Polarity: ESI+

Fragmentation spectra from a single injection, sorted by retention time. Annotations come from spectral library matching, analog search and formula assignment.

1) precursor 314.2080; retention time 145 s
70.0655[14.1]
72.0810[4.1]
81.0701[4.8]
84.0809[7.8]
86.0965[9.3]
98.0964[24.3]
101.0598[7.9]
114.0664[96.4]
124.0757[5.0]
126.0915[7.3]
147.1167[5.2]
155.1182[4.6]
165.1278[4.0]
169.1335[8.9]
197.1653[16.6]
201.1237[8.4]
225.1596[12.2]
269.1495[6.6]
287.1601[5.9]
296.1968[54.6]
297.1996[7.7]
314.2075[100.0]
Best ion formula, uncertain: C15H28N3O4+.
Fragment ions: 70.0655 C4H8N+; 72.0810 C4H10N+; 81.0701 C6H9+; 84.0809 C5H10N+; 86.0965 C5H12N+; 98.0964 C6H12N+; 101.0598 C5H9O2+; 114.0664 C4H8N3O+; 124.0757 C7H10NO+; 126.0915 C7H12NO+; 147.1167 C11H15+; 155.1182 C8H15N2O+; 165.1278 C11H17O+; 169.1335 C9H17N2O+; 197.1653 C11H21N2O+; 201.1237 C9H17N2O3+; 225.1596 C12H21N2O2+ (C3H7NO2 lost); 269.1495 C13H21N2O4+ (C2H7N lost); 296.1968 C15H26N3O3+ (H2O lost); 314.2075 C15H28N3O4+ (precursor)

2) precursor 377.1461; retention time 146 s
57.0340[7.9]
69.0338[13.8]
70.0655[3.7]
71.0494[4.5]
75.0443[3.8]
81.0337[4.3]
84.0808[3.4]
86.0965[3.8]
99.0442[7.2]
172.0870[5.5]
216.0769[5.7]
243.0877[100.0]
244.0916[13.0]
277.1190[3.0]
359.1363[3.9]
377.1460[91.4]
[M+H]+ of C17H20N4O6. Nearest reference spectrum Riboflavin, Cc1cc2nc3c(=O)[nH]c(=O)nc-3n(CC(O)C(O)C(O)CO)c2cc1C; the fit is partial, so an isomer is as likely.
Fragment ions: 57.0340 C3H5O+; 69.0338 C4H5O+; 71.0494 C4H7O+; 75.0443 C3H7O2+; 81.0337 C5H5O+; 99.0442 C5H7O2+; 172.0870 C10H10N3+; 216.0769 C11H10N3O2+; 359.1363 C17H19N4O5+ (H2O lost); 377.1460 C17H21N4O6+ (precursor)

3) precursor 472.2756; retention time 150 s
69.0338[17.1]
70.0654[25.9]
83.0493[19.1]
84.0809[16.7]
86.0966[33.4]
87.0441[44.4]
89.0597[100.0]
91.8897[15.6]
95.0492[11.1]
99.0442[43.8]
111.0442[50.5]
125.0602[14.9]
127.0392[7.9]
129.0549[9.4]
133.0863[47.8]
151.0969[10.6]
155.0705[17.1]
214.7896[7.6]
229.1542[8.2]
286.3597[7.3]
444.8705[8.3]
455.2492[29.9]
Composition C20H42NO11+; not identified further.
Fragment ions: 69.0338 C4H5O+; 83.0493 C5H7O+; 87.0441 C4H7O2+; 89.0597 C4H9O2+; 95.0492 C6H7O+; 99.0442 C5H7O2+; 111.0442 C6H7O2+; 125.0602 C7H9O2+; 127.0392 C6H7O3+; 129.0549 C6H9O3+; 133.0863 C6H13O3+; 151.0969 C6H15O4+; 155.0705 C8H11O3+; 455.2492 C20H39O11+ (NH3 lost)
